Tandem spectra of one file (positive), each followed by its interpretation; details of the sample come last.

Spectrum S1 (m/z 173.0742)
* (173.074 : 999) "C7H13N2OS+ precursor"
* (145.043 : 634) "C5H9N2OS+ loss of C2H4"
* (117.012 : 172) "C3H5N2OS+ loss of C4H8"
* (113.060 : 18)
* (95.049 : 16)
* (100.076 : 15)
* (97.065 : 14)
* (99.044 : 13)
C7H13N2OS+; most likely C7H12N2OS as [M+H]+. No structure assigned. (p = 0.95). RT = 1.9 min

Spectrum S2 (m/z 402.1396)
* (367.103 : 999) "C17H19O9+ loss of H2O + NH3"
* (349.092 : 740) "C17H17O8+ loss of 2 H2O + NH3"
* (321.097 : 652) "C16H17O7+ loss of CH7NO3"
* (385.112 : 516) "C17H21O10+ loss of NH3"
* (303.087 : 511) "C16H15O6+ loss of CH9NO4"
* (349.129 : 383)
* (339.109 : 363) "C16H19O8+ loss of CH5NO2"
* (331.118 : 349)
* (111.044 : 338) "C6H7O2+"
* (275.092 : 330) "C15H15O5+"
C17H24NO10+; most likely C17H20O10 as [M+NH4]+. No structure assigned. (p = 0.97). RT = 1.8 min

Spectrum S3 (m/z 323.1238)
* (323.124 : 999) "C15H19N2O6+ precursor"
* (305.113 : 422) "C15H17N2O5+ loss of H2O"
* (277.119 : 157) "C14H17N2O4+ loss of CH2O2"
* (305.149 : 154)
* (287.102 : 95) "C15H15N2O4+ loss of 2 H2O"
* (306.096 : 84)
* (259.106 : 81)
* (261.124 : 75) "C14H17N2O3+ loss of CH2O3"
* (263.102 : 71) "C13H15N2O4+ loss of C2H4O2"
* (291.098 : 67) "C14H15N2O5+ loss of CH4O"
Ion formula C15H19N2O6+; adduct and structure open. (p = 0.99). RT = 1.8 min

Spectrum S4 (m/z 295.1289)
* (295.129 : 999) "C14H19N2O5+ precursor"
* (277.118 : 376) "C14H17N2O4+ loss of H2O"
* (137.095 : 99)
* (278.101 : 89)
* (249.123 : 83) "C13H17N2O3+ loss of CH2O2"
* (259.107 : 68) "C14H15N2O3+ loss of 2 H2O"
* (277.153 : 65)
* (84.081 : 62) "C5H10N+"
* (233.129 : 60) "C13H17N2O2+ loss of CH2O3"
* (277.082 : 55)
Tentative composition C14H19N2O5+. (p = 0.88). RT = 1.9 min

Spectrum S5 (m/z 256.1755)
* (89.060 : 999) "C4H9O2+"
* (239.149 : 777) "C10H23O6+ loss of NH3"
* (133.086 : 683) "C6H13O3+"
* (177.112 : 96) "C8H17O4+ loss of C2H9NO2"
* (151.097 : 68) "C6H15O4+"
* (195.123 : 50) "C8H19O5+ loss of C2H7NO"
* (87.044 : 25)
C10H22O6, seen as [M+NH4]+; assigned to pentaethylene glycol, OCCOCCOCCOCCOCCO. (p = 0.91). RT = 1.9 min.
Possible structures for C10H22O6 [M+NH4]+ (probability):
pentaethylene glycol, OCCOCCOCCOCCOCCO, p=91%
none of these, p=9%

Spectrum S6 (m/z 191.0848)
* (191.085 : 999) "C7H15N2O2S+ precursor"
* (105.048 : 515) "C3H9N2S+ loss of C4H6O2"
* (87.044 : 366) "C4H7O2+"
* (88.022 : 245) "C3H6NS+"
* (99.044 : 41) "C5H7O2+ loss of C2H8N2S"
* (89.060 : 38)
* (145.101 : 31)
* (85.028 : 24) "C4H5O2+"
* (111.044 : 24) "C6H7O2+ loss of CH8N2S"
* (173.095 : 23)
C7H15N2O2S+; most likely C7H14N2O2S as [M+H]+. No structure assigned. (p = 0.81). RT = 1.9 min

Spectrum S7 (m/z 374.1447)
* (339.108 : 999) "C16H19O8+ loss of H2O + NH3"
* (321.097 : 872) "C16H17O7+ loss of 2 H2O + NH3"
* (293.102 : 667) "C15H17O6+ loss of CH7NO3"
* (275.092 : 561) "C15H15O5+ loss of CH9NO4"
* (357.117 : 476) "C16H21O9+ loss of NH3"
* (339.071 : 421)
* (247.097 : 364) "C14H15O4+"
* (303.087 : 327) "C16H15O6+ loss of H9NO3"
* (311.110 : 325)
* (293.066 : 282) "C14H13O7+ loss of C2H11NO2"
C16H24NO9+; most likely C16H20O9 as [M+NH4]+. No structure assigned. (p = 0.97). RT = 1.8 min

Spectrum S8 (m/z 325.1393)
* (325.140 : 999) "C15H21N2O6+ precursor"
* (307.129 : 415) "C15H19N2O5+ loss of H2O"
* (289.118 : 156) "C15H17N2O4+ loss of 2 H2O"
* (308.112 : 144)
* (307.093 : 122)
* (279.134 : 100) "C14H19N2O4+ loss of CH2O2"
* (262.107 : 76) "C14H16NO4+ loss of CH5NO2"
* (261.123 : 75) "C14H17N2O3+ loss of CH2O2 + H2O"
* (140.071 : 74) "C7H10NO2+"
* (168.065 : 70) "C8H10NO3+"
Ion formula C15H21N2O6+; adduct and structure open. (p = 0.99). RT = 1.9 min

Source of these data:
Source given for the study: environmental samples
Acquired on: Q Exactive
Study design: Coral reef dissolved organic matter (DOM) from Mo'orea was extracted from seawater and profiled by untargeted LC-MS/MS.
Material: seawater DOM (PPL extract)
Setting: coral reef, Mo'orea
Method: Q Exactive LC-MS/MS, PPL extract
Data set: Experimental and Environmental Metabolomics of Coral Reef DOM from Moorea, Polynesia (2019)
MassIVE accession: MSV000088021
